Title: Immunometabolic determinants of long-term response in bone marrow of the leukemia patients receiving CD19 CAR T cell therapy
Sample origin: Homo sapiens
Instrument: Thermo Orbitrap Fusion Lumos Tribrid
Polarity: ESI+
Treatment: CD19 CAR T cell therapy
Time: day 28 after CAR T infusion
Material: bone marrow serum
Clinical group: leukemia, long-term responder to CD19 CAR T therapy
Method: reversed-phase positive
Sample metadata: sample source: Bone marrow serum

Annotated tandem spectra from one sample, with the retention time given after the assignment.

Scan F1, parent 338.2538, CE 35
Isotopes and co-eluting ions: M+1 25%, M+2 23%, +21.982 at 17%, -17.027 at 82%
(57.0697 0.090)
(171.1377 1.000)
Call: Likely formula C16H32O6 ([M+NH4]+, ion C16H36NO6+). Class: Fatty Acyls. Eluted at 545 s.
Possible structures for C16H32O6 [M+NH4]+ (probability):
  2-[2-[2-(2-hydroxyethoxy)ethoxy]ethoxy]ethyl octanoate, CCCCCCCC(=O)OCCOCCOCCOCCO, p=0.14
  CCCCC(CC)C(=O)OCCOCCOCCOCCO, p=0.10
  CCCC(CCC)C(=O)OCCOCCOCCOCCO (in silico), p=0.03
  none of these, p=0.73
Fragment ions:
  171.1377 C10H19O2+ (C6H17NO4 lost)
  57.0697 C4H9+

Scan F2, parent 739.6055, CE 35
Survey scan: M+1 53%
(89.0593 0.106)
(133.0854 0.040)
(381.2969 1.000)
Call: Ion formula C42H84NaO8+; adduct and structure open. Class: Glycerolipids. Eluted at 700 s.
Fragment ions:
  381.2969 C21H42NaO4+

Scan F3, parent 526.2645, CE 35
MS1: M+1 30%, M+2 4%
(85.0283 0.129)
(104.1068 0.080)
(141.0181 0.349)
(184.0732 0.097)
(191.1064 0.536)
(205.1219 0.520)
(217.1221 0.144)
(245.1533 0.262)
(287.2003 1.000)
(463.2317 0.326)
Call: Tentative composition C26H40NO10+. Class: Prenol lipids. Eluted at 543 s.
Fragment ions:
  463.2317 C25H35O8+ (CH5NO2 lost)
  287.2003 C19H27O2+
  245.1533 C16H21O2+
  217.1221 C14H17O2+
  205.1219 C13H17O2+
  191.1064 C12H15O2+
  141.0181 C6H5O4+
  85.0283 C4H5O2+

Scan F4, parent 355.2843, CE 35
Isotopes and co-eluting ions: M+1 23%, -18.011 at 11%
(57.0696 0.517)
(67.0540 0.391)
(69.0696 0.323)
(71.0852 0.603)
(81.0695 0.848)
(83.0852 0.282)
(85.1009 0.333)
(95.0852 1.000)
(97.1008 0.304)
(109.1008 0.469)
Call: Ion formula C21H39O4+; adduct and structure open. Eluted at 617 s.
Fragment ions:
  109.1008 C8H13+
  97.1008 C7H13+
  95.0852 C7H11+
  85.1009 C6H13+
  83.0852 C6H11+
  81.0695 C6H9+
  71.0852 C5H11+
  69.0696 C5H9+
  67.0540 C5H7+
  57.0696 C4H9+

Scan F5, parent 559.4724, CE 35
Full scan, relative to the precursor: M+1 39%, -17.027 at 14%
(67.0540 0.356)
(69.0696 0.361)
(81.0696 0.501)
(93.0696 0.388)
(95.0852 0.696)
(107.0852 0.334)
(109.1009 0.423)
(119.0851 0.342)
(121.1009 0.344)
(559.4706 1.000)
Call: Tentative composition C36H63O4+. Eluted at 702 s.
Fragment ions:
  559.4706 C36H63O4+ precursor
  121.1009 C9H13+
  119.0851 C9H11+
  109.1009 C8H13+
  107.0852 C8H11+
  95.0852 C7H11+
  93.0696 C7H9+
  81.0696 C6H9+
  69.0696 C5H9+
  67.0540 C5H7+

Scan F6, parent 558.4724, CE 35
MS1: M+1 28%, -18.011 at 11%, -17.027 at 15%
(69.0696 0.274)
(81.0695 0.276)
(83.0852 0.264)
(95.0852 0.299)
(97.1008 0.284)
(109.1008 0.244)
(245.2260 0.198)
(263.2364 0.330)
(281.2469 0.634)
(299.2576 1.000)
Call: Likely formula C32H60O6 ([M+NH4]+, ion C32H64NO6+). Class: Fatty Acyls. Eluted at 682 s.
Fragment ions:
  299.2576 C18H35O3+
  281.2469 C18H33O2+
  263.2364 C18H31O+
  245.2260 C18H29+
  109.1008 C8H13+
  97.1008 C7H13+
  95.0852 C7H11+
  83.0852 C6H11+
  81.0695 C6H9+
  69.0696 C5H9+

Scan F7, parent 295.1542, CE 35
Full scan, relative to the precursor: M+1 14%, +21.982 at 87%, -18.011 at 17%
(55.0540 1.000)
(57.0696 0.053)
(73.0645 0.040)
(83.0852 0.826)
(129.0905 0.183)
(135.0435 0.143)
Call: Likely formula C16H22O5 ([M+H]+, ion C16H23O5+). Class: Benzene and substituted derivatives. Eluted at 561 s.
Possible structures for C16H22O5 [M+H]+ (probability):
  COC(=O)c1ccc(C)c(OCCCC(C)(C)C(=O)O)c1 (in silico), p=0.18
  COC(=O)CCCC(C)(C)c1cc(C)c(O)c(C(=O)O)c1, p=0.03
  none of these, p=0.79
Fragment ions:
  135.0435 C8H7O2+ (C8H16O3 lost)
  129.0905 C7H13O2+ (C9H10O3 lost)
  83.0852 C6H11+
  73.0645 C4H9O+
  57.0696 C4H9+
  55.0540 C4H7+

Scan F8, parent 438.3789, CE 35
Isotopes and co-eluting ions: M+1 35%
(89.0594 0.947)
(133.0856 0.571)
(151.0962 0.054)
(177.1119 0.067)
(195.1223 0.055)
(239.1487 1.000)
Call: Likely formula C23H48O6 ([M+NH4]+, ion C23H52NO6+). Eluted at 651 s.
Possible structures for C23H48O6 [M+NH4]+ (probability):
  2-[2-[2-[2-(2-tridecoxyethoxy)ethoxy]ethoxy]ethoxy]ethanol, CCCCCCCCCCCCCOCCOCCOCCOCCOCCO, p=0.22
  CCCCCCCCCCCC(C)OCCOCCOCCOCCOCCO (in silico), p=0.05
  none of these, p=0.73
Fragment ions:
  239.1487 C10H23O6+ (C13H29N lost)
  195.1223 C8H19O5+
  151.0962 C6H15O4+

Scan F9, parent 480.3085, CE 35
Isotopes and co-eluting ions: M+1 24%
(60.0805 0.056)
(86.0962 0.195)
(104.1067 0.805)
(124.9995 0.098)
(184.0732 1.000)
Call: LPC 15:1, C23H46NO7P, [M+H]+; lysophosphatidylcholine by its class-specific fragments. The chain is known only by its carbons and double bonds. Eluted at 621 s.
Fragment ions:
  184.0732 C5H15NO4P+
  124.9995 C2H6O4P+
  104.1067 C5H14NO+
  86.0962 C5H12N+
  60.0805 C3H10N+

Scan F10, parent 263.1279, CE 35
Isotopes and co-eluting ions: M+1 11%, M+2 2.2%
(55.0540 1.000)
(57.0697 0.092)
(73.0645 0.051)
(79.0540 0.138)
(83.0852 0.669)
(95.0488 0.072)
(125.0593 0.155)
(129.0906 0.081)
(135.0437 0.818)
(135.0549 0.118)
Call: Ion formula C15H19O4+; adduct and structure open. Eluted at 518 s.
Fragment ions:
  135.0437 C8H7O2+ (C7H12O2 lost)
  129.0906 C7H13O2+ (C8H6O2 lost)
  125.0593 C7H9O2+ (C8H10O2 lost)
  95.0488 C6H7O+ (C9H12O3 lost)
  83.0852 C6H11+ (C9H8O4 lost)
  79.0540 C6H7+ (C9H12O4 lost)
  73.0645 C4H9O+ (C11H10O3 lost)
  57.0697 C4H9+
  55.0540 C4H7+

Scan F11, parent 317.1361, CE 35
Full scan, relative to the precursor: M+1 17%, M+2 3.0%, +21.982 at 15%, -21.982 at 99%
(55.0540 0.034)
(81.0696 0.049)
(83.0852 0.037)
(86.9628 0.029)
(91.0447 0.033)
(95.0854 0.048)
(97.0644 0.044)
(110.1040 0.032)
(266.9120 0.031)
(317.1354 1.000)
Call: Likely formula C16H22O5 ([M+Na]+, ion C16H22NaO5+). Another ion of the same compound would help confirm this. Eluted at 561 s.
Fragment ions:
  317.1354 C16H22NaO5+ precursor
  97.0644 C6H9O+
  95.0854 C7H11+
  83.0852 C6H11+
  81.0696 C6H9+
  55.0540 C4H7+

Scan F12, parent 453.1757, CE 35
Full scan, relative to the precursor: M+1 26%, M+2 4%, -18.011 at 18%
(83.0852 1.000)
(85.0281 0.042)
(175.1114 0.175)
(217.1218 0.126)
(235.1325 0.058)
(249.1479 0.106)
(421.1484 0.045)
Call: Ion formula C22H29O10+; adduct and structure open. Class: Benzene and substituted derivatives. Eluted at 518 s.
Fragment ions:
  421.1484 C21H25O9+ (CH4O lost)
  249.1479 C15H21O3+
  235.1325 C14H19O3+
  217.1218 C14H17O2+
  175.1114 C12H15O+
  85.0281 C4H5O2+
  83.0852 C6H11+

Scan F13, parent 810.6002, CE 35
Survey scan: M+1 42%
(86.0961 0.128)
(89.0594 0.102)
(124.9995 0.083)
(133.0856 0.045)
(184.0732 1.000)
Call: Fragments are those of a phosphatidylcholine. Mass fits PC 38:4, C46H84NO8P, as [M+H]+. Eluted at 639 s.
Fragment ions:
  184.0732 C5H15NO4P+
  124.9995 C2H6O4P+
  86.0961 C5H12N+

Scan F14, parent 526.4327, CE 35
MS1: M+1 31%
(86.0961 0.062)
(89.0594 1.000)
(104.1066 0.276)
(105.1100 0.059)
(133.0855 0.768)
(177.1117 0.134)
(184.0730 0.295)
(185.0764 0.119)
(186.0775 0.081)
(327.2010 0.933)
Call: Ion formula C27H60NO8+; adduct and structure open. Eluted at 649 s.
Fragment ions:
  327.2010 C14H31O8+ (C13H29N lost)
  184.0730 C9H12O4+•

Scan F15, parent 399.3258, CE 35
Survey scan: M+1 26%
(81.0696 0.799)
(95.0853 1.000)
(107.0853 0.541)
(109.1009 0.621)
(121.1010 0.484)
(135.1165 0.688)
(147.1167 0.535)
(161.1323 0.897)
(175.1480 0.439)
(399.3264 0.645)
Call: Ion formula C27H43O2+; adduct and structure open. Eluted at 538 s.
Fragment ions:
  399.3264 C27H43O2+ precursor
  175.1480 C13H19+
  161.1323 C12H17+
  147.1167 C11H15+
  135.1165 C10H15+
  121.1010 C9H13+
  109.1009 C8H13+
  107.0853 C8H11+
  95.0853 C7H11+
  81.0696 C6H9+

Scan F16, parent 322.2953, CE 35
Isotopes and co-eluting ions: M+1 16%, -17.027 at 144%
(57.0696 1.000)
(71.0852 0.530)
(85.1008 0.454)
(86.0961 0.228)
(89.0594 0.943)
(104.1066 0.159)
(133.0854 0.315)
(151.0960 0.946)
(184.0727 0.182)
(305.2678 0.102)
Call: Ion formula C17H40NO4+; adduct and structure open. Eluted at 610 s.
Fragment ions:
  305.2678 C17H37O4+ (NH3 lost)
  151.0960 C6H15O4+ (C11H25N lost)
  85.1008 C6H13+
  71.0852 C5H11+
  57.0696 C4H9+

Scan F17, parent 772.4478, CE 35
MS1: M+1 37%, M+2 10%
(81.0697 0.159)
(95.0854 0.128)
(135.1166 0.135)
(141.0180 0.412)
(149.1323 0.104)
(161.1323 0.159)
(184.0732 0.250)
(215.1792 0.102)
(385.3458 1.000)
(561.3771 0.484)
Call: Likely formula C39H62O14 ([M+NH4]+, ion C39H66NO14+). Class: Steroids and steroid derivatives. Eluted at 527 s.
Fragment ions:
  561.3771 C33H53O7+
  385.3458 C27H45O+
  215.1792 C16H23+
  184.0732 C9H12O4+•
  161.1323 C12H17+
  149.1323 C11H17+
  141.0180 C6H5O4+
  135.1166 C10H15+
  95.0854 C7H11+
  81.0697 C6H9+

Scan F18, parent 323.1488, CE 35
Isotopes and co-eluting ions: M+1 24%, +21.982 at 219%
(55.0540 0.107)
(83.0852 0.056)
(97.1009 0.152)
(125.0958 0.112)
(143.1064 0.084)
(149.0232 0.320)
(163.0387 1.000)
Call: Likely formula C17H22O6 ([M+H]+, ion C17H23O6+). Eluted at 532 s.
Fragment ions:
  163.0387 C9H7O3+ (C8H16O3 lost)
  149.0232 C8H5O3+ (C9H18O3 lost)
  143.1064 C8H15O2+ (C9H8O4 lost)
  125.0958 C8H13O+ (C9H10O5 lost)
  97.1009 C7H13+
  83.0852 C6H11+
  55.0540 C4H7+

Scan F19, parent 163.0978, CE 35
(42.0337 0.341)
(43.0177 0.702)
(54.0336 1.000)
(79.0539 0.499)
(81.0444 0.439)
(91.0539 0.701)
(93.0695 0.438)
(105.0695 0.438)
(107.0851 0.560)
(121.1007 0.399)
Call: Ion formula C8H11N4+; adduct and structure open. Eluted at 742 s.
Fragment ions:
  81.0444 C4H5N2+ (C4H6N2 lost)
  79.0539 C6H7+ (C2H4N4 lost)
  54.0336 C3H4N+ (C5H7N3 lost)
  42.0337 C2H4N+ (C6H7N3 lost)

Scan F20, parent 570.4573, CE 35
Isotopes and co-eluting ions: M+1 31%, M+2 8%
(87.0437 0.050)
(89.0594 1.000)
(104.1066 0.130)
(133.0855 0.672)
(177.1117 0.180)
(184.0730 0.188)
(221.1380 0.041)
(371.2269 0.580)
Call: Likely formula C29H60O9 ([M+NH4]+, ion C29H64NO9+). Class: Organooxygen compounds. Eluted at 648 s.
Possible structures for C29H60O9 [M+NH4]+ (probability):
  CCCCCCCCCCCC(C)OCCOCCOCCOCCOCCOCCOCCOCCO, p=0.26
  CCCCCCCCCCCCCOCCOCCOCCOCCOCCOCCOCCOCCO, p=0.14
  CCCCCCCCCCC(CC)OCCOCCOCCOCCOCCOCCOCCOCCO (in silico), p=0.04
  CCCCCCC(CCCCCC)OCCOCCOCCOCCOCCOCCOCCOCCO (in silico), p=0.03
  none of these, p=0.53
Fragment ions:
  371.2269 C16H35O9+ (C13H29N lost)
  221.1380 C10H21O5+
  184.0730 C9H12O4+•
  177.1117 C8H17O4+
  133.0855 C6H13O3+
  89.0594 C4H9O2+
  87.0437 C4H7O2+

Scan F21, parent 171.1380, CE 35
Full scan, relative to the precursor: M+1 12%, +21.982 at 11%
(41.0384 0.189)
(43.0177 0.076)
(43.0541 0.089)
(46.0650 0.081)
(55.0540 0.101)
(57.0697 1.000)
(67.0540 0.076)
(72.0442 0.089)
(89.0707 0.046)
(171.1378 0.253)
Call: Likely formula C10H18O2 ([M+H]+, ion C10H19O2+). Eluted at 545 s.
Fragment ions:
  171.1378 C10H19O2+ precursor
  67.0540 C5H7+ (C5H12O2 lost)
  57.0697 C4H9+ (C6H10O2 lost)
  55.0540 C4H7+ (C6H12O2 lost)
  43.0541 C3H7+ (C7H12O2 lost)
  43.0177 C2H3O+ (C8H16O lost)
  41.0384 C3H5+ (C7H14O2 lost)

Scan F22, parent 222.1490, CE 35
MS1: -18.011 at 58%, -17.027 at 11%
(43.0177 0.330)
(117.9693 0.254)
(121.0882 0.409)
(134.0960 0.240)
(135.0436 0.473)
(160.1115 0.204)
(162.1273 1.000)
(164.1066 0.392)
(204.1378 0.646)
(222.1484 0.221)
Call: Ion formula C13H20NO2+; adduct and structure open. Eluted at 778 s.
Fragment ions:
  222.1484 C13H20NO2+ precursor
  204.1378 C13H18NO+ (H2O lost)
  164.1066 C10H14NO+ (C3H6O lost)
  162.1273 C11H16N+ (C2H4O2 lost)
  160.1115 C11H14N+ (C2H6O2 lost)
  135.0436 C8H7O2+ (C5H13N lost)
  134.0960 C9H12N+ (C4H8O2 lost)
  121.0882 C8H11N+•
  43.0177 C2H3O+ (C11H17NO lost)

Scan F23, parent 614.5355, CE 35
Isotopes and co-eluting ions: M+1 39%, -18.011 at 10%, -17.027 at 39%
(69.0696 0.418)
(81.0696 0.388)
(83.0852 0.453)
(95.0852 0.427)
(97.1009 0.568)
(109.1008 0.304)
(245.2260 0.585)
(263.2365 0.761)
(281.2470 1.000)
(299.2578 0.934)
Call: Tentative composition C36H72NO6+. Another ion of the same compound would help confirm this. Eluted at 728 s.
Fragment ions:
  299.2578 C18H35O3+
  281.2470 C18H33O2+
  263.2365 C18H31O+
  245.2260 C18H29+
  109.1008 C8H13+
  97.1009 C7H13+
  95.0852 C7H11+
  83.0852 C6H11+
  81.0696 C6H9+
  69.0696 C5H9+

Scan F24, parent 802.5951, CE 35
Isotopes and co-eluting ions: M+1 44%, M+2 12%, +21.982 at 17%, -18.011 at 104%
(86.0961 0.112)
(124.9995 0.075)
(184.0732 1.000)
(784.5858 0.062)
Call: Lipid PC 36:2;O (C44H84NO9P, [M+H]+); chains and positions are not fixed. Eluted at 636 s.
Fragment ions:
  184.0732 C5H15NO4P+
  124.9995 C2H6O4P+
  86.0961 C5H12N+

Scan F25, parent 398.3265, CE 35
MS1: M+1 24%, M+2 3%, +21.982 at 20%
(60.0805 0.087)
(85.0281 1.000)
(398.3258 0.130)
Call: Ion formula C23H44NO4+; adduct and structure open. Class: Fatty Acyls. Eluted at 544 s.
Fragment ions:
  398.3258 C23H44NO4+ precursor
  85.0281 C4H5O2+
  60.0805 C3H10N+

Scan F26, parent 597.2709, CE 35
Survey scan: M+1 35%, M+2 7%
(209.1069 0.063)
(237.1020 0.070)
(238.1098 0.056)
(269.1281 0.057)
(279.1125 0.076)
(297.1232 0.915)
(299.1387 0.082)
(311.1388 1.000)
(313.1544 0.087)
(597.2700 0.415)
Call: Ion formula C34H37N4O6+; adduct and structure open. Eluted at 537 s.
Fragment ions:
  597.2700 C34H37N4O6+ precursor
  313.1544 C18H21N2O3+
  311.1388 C18H19N2O3+
  299.1387 C17H19N2O3+
  297.1232 C17H17N2O3+
  279.1125 C17H15N2O2+
  269.1281 C16H17N2O2+
  237.1020 C15H13N2O+
  209.1069 C14H13N2+

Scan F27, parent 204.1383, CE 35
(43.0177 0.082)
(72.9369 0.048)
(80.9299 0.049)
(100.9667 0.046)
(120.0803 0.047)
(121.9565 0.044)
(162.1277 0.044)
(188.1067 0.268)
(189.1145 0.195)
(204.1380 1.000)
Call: Ion formula C13H18NO+; adduct and structure open. Eluted at 593 s.
Fragment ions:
  204.1380 C13H18NO+ precursor
  189.1145 C12H15NO+•
  188.1067 C12H14NO+ (CH4 lost)
  162.1277 C11H16N+ (C2H2O lost)
  120.0803 C8H10N+ (C5H8O lost)
  43.0177 C2H3O+ (C11H15N lost)
